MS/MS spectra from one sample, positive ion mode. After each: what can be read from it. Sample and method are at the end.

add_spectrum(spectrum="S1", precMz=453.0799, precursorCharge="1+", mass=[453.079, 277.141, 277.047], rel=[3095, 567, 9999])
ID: C21H18NaO10+; most likely C21H18O10 as [M+Na]+. No structure assigned. Energy setting: 25.
Ranked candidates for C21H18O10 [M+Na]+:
O=C(O)C1OC(Oc2cc(O)c3c(=O)cc(-c4ccccc4)oc3c2)C(O)C(O)C1O: 7%
daidzein-7-o-glucuronide, O=C(O)C1OC(Oc2ccc3c(=O)c(-c4ccc(O)cc4)coc3c2)C(O)C(O)C1O: 4%
not listed: 89%
Peak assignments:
277.047 C15H10NaO4+
453.079 C21H18NaO10+ (precursor)

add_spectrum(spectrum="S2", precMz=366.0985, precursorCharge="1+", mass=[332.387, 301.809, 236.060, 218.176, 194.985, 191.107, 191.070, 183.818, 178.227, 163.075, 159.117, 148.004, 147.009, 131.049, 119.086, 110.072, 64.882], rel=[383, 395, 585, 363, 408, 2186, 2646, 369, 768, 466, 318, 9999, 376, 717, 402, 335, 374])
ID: C15H21NNaO6S+; most likely C15H21NO6S as [M+Na]+. No structure assigned. Energy setting: 40.
Peak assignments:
119.086 C9H11+
131.049 C9H7O+
163.075 C10H11O2+
191.070 C11H11O3+
191.107 C12H15O2+
236.060 C8H14NO5S+

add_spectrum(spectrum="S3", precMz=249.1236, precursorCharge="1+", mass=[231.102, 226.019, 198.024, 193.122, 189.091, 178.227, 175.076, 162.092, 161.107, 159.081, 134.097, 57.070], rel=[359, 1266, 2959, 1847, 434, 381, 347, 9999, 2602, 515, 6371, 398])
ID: Ion formula C13H17N2O3+; adduct and structure open. Energy setting: 30.
Peak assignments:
134.097 C9H12N+
159.081 C11H11O+ (C2H6N2O2 lost)
161.107 C10H13N2+ (C3H4O3 lost)
162.092 C10H12NO+ (C3H5NO2 lost)
189.091 C12H13O2+ (CH4N2O lost)
193.122 C12H17O2+ (CN2O lost)

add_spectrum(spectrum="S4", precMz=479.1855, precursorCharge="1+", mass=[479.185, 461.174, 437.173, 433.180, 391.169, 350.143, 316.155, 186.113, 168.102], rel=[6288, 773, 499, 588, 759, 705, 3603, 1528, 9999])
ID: C23H31N2O7S+; most likely C23H30N2O7S as [M+H]+. No structure assigned. Energy setting: 25.
Ranked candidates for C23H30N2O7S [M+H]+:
CC(=O)NC(CSC(CC(=O)OC1CC2CCC(C1C(=O)O)N2C)c1ccccc1)C(=O)O (in silico): 18%
not listed: 82%
Peak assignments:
168.102 C9H14NO2+
186.113 C9H16NO3+
316.155 C18H22NO4+
350.143 C18H24NO4S+
391.169 C20H27N2O4S+ (C3H4O3 lost)
433.180 C22H29N2O5S+ (CH2O2 lost)
461.174 C23H29N2O6S+ (H2O lost)
479.185 C23H31N2O7S+ (precursor)

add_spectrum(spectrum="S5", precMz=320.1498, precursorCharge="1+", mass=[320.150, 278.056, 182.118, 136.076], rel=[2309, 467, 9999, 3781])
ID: Tentative composition C17H22NO5+. Energy setting: 25.
Ranked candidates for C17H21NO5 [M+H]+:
COC(=O)C1C(OC(=O)c2cccc(O)c2)CC2CCC1N2C: 15%
COC(=O)C1C(OC(=O)c2ccc(O)cc2)CC2CCC1N2C: 5%
not listed: 80%
Peak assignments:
136.076 C8H10NO+
182.118 C10H16NO2+
320.150 C17H22NO5+ (precursor)

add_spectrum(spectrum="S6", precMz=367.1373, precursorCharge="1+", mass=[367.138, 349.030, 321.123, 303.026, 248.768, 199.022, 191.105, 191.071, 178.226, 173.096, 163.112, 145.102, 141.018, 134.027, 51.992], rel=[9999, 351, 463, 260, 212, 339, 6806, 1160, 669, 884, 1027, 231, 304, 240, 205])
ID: C16H24NaO8+; most likely C16H24O8 as [M+Na]+. No structure assigned. Energy setting: 25.
Peak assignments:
141.018 C6H5O4+
163.112 C11H15O+
173.096 C12H13O+
191.071 C11H11O3+
191.105 C10H16NaO2+
199.022 C6H8NaO6+
367.138 C16H24NaO8+ (precursor)

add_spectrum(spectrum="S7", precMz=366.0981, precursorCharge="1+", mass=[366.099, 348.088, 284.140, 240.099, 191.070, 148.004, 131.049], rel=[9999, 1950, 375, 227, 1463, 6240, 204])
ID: C15H21NNaO6S+; most likely C15H21NO6S as [M+Na]+. No structure assigned. Energy setting: 20.
Peak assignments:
191.070 C11H11O3+
348.088 C15H19NNaO5S+ (H2O lost)
366.099 C15H21NNaO6S+ (precursor)

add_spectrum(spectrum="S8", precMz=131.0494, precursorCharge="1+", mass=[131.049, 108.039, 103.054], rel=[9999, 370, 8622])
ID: Ion formula C9H7O+; adduct and structure open. Energy setting: 15.
Ranked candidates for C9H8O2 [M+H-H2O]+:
Cinnamic acid, O=C(O)C=Cc1ccccc1: 30%
not listed: 70%
Peak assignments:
103.054 C8H7+ (CO lost)
131.049 C9H7O+ (precursor)

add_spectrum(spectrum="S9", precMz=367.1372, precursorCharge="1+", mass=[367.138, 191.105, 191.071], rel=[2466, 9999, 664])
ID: C16H24NaO8+; most likely C16H24O8 as [M+Na]+. No structure assigned. Energy setting: 30.
Peak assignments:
191.071 C11H11O3+
191.105 C10H16NaO2+
367.138 C16H24NaO8+ (precursor)

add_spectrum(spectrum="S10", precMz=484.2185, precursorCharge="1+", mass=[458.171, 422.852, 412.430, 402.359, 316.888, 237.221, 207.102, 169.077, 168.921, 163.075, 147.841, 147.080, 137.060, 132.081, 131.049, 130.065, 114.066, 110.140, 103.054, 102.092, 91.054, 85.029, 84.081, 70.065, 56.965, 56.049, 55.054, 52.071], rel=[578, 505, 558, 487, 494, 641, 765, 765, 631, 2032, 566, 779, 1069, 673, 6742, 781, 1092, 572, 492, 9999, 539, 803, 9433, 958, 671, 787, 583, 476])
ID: C23H34NO10+; most likely C23H33NO10 as [M+H]+. No structure assigned. Energy setting: 60.
Ranked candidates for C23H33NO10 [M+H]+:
COc1cc(CCCCC(=O)N2CCC(O)CC2)ccc1OC1OC(C(=O)O)C(O)C(O)C1O (in silico): 11%
not listed: 89%
Peak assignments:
55.054 C4H7+
56.049 C3H6N+
70.065 C4H8N+
84.081 C5H10N+
85.029 C4H5O2+
91.054 C7H7+
102.092 C5H12NO+
103.054 C8H7+
130.065 C9H8N+
131.049 C9H7O+
132.081 C9H10N+
137.060 C8H9O2+
147.080 C10H11O+
163.075 C10H11O2+
207.102 C12H15O3+
237.221 C16H29O+

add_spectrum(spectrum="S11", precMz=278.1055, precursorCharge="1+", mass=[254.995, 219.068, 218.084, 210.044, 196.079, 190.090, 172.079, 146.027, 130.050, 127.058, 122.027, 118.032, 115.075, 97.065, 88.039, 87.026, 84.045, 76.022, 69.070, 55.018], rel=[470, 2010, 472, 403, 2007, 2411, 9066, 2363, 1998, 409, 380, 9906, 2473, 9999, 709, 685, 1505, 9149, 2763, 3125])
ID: C11H20NO5S+; most likely C11H19NO5S as [M+H]+. No structure assigned. Energy setting: 30.
Ranked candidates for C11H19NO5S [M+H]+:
6-(2-acetamido-2-carboxyethyl)sulfanylhexanoic acid, CC(=O)NC(CSCCCCCC(=O)O)C(=O)O: 12%
CCCC(CC(=O)O)SCC(NC(C)=O)C(=O)O (in silico): 12%
not listed: 76%
Peak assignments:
55.018 C3H3O+
69.070 C5H9+
76.022 C2H6NS+
84.045 C4H6NO+
87.026 C4H7S+
88.039 C3H6NO2+
97.065 C6H9O+
115.075 C6H11O2+
118.032 C4H8NOS+
127.058 C7H11S+
130.050 C5H8NO3+
146.027 C5H8NO2S+
172.079 C8H14NOS+
190.090 C8H16NO2S+ (C3H4O3 lost)
196.079 C10H14NOS+ (CH6O4 lost)
210.044 C6H12NO5S+ (C5H8 lost)
218.084 C9H16NO3S+ (C2H4O2 lost)
219.068 C9H15O4S+ (C2H5NO lost)

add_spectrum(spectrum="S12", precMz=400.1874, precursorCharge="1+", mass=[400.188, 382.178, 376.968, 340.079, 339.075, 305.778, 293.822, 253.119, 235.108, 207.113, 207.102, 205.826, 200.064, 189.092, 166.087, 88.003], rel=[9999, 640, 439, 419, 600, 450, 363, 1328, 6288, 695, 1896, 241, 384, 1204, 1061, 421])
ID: C21H26N3O5+; most likely C21H25N3O5 as [M+H]+. No structure assigned. Energy setting: 10.
Peak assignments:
88.003 C2H2NO3+
166.087 C9H12NO2+
189.092 C12H13O2+
207.102 C12H15O3+
207.113 C11H15N2O2+
235.108 C12H15N2O3+
253.119 C12H17N2O4+
400.188 C21H26N3O5+ (precursor)

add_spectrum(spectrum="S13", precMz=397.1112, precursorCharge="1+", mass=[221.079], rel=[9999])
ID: C16H22NaO10+; most likely C16H22O10 as [M+Na]+. No structure assigned. Energy setting: 30.
Peak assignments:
221.079 C10H14NaO4+

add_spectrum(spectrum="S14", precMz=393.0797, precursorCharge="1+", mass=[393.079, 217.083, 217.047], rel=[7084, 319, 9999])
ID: C16H18NaO10+; most likely C16H18O10 as [M+Na]+. No structure assigned. Energy setting: 15.
Ranked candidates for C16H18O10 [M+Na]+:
CCOC(=O)c1ccccc1C(=O)OC1OC(C(=O)O)C(O)C(O)C1O: 49%
not listed: 51%
Peak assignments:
217.047 C10H10NaO4+
393.079 C16H18NaO10+ (precursor)

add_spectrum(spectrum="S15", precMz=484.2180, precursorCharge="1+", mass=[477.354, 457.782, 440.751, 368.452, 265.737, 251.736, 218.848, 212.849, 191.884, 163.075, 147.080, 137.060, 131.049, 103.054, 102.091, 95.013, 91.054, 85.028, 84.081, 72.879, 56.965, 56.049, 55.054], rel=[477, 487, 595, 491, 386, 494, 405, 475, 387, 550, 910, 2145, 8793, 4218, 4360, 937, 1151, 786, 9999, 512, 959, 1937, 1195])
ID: C23H34NO10+; most likely C23H33NO10 as [M+H]+. No structure assigned. Energy setting: 80.
Ranked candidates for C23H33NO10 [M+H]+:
COc1cc(CCCCC(=O)N2CCC(O)CC2)ccc1OC1OC(C(=O)O)C(O)C(O)C1O (in silico): 11%
not listed: 89%
Peak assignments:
55.054 C4H7+
56.049 C3H6N+
84.081 C5H10N+
85.028 C4H5O2+
91.054 C7H7+
95.013 C5H3O2+
102.091 C5H12NO+
103.054 C8H7+
131.049 C9H7O+
137.060 C8H9O2+
147.080 C10H11O+
163.075 C10H11O2+

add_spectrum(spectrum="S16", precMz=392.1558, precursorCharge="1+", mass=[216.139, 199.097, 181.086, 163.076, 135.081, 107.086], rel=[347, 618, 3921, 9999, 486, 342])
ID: C16H26NO10+; most likely C16H22O10 as [M+NH4]+. No structure assigned. Energy setting: 30.
Ranked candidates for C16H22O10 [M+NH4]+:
CC(=CC1C(C(=O)OC2OC(C(=O)O)C(O)C(O)C2O)C1(C)C)C(=O)O: 13%
not listed: 87%
Peak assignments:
135.081 C9H11O+
163.076 C10H11O2+
181.086 C10H13O3+
199.097 C10H15O4+

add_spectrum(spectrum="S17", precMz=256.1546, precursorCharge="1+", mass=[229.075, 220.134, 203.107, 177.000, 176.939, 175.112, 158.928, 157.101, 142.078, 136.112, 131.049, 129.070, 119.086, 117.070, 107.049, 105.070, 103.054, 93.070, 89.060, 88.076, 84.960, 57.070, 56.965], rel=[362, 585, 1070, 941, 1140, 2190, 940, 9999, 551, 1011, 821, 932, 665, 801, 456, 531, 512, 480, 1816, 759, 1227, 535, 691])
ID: C13H22NO4+; most likely C13H18O4 as [M+NH4]+. No structure assigned. Energy setting: 40.
Peak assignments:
57.070 C4H9+
89.060 C4H9O2+
93.070 C7H9+
103.054 C8H7+
105.070 C8H9+
107.049 C7H7O+
117.070 C9H9+
119.086 C9H11+
129.070 C10H9+
131.049 C9H7O+
157.101 C12H13+ (CH9NO4 lost)
175.112 C12H15O+ (CH7NO3 lost)
203.107 C13H15O2+ (2 H2O + NH3 lost)
220.134 C13H18NO2+ (2 H2O lost)

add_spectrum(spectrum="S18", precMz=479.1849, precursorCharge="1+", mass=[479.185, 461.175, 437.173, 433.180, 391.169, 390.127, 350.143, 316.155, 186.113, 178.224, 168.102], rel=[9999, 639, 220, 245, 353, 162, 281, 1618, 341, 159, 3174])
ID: C23H31N2O7S+; most likely C23H30N2O7S as [M+H]+. No structure assigned. Class: Carboxylic acids and derivatives. Energy setting: 20.
Ranked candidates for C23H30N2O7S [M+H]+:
CC(=O)NC(CSC(CC(=O)OC1CC2CCC(C1C(=O)O)N2C)c1ccccc1)C(=O)O (in silico): 18%
not listed: 82%
Peak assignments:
168.102 C9H14NO2+
186.113 C9H16NO3+
316.155 C18H22NO4+
350.143 C18H24NO4S+
391.169 C20H27N2O4S+ (C3H4O3 lost)
433.180 C22H29N2O5S+ (CH2O2 lost)
461.175 C23H29N2O6S+ (H2O lost)
479.185 C23H31N2O7S+ (precursor)

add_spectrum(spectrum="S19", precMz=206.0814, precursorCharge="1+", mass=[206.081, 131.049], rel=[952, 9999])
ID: Ion formula C11H12NO3+; adduct and structure open. Energy setting: 10.
Peak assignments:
131.049 C9H7O+ (C2H5NO2 lost)
206.081 C11H12NO3+ (precursor)

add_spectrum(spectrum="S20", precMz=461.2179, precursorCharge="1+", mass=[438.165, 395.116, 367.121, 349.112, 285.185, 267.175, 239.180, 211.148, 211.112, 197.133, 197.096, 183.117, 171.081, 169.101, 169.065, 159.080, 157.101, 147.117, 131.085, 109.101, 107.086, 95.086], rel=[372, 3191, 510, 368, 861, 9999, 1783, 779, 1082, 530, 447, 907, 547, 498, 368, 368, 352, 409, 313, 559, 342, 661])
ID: Ion formula C25H33O8+; adduct and structure open. Energy setting: 40.
Peak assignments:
95.086 C7H11+
109.101 C8H13+
147.117 C11H15+
169.101 C13H13+
171.081 C12H11O+
183.117 C14H15+
197.096 C14H13O+
197.133 C15H17+
211.112 C15H15O+
211.148 C16H19+
239.180 C18H23+
267.175 C19H23O+
285.185 C19H25O2+

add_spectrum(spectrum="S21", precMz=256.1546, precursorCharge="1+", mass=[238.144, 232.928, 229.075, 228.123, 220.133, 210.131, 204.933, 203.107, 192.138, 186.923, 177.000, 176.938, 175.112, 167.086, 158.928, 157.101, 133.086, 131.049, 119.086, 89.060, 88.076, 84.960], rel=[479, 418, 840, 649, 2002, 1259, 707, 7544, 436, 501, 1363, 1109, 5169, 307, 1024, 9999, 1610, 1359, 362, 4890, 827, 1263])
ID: Ion formula C13H22NO4+; adduct and structure open. Energy setting: 30.
Peak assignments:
89.060 C4H9O2+
131.049 C9H7O+
133.086 C6H13O3+
157.101 C12H13+ (CH9NO4 lost)
175.112 C12H15O+ (CH7NO3 lost)
192.138 C12H18NO+ (CH2O2 + H2O lost)
203.107 C13H15O2+ (2 H2O + NH3 lost)
220.133 C13H18NO2+ (2 H2O lost)
228.123 C11H18NO4+ (C2H4 lost)
238.144 C13H20NO3+ (H2O lost)

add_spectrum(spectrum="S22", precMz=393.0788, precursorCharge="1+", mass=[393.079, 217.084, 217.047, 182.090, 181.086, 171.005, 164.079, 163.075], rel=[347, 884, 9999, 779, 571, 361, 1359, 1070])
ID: C16H18NaO10+; most likely C16H18O10 as [M+Na]+. No structure assigned. Class: Organooxygen compounds. Energy setting: 25.
Ranked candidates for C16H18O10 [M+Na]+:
CCOC(=O)c1ccccc1C(=O)OC1OC(C(=O)O)C(O)C(O)C1O: 49%
not listed: 51%
Peak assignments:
163.075 C10H11O2+
181.086 C10H13O3+
217.047 C10H10NaO4+
217.084 C11H14NaO3+
393.079 C16H18NaO10+ (precursor)

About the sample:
Species named by the depositors: Homo sapiens
Study: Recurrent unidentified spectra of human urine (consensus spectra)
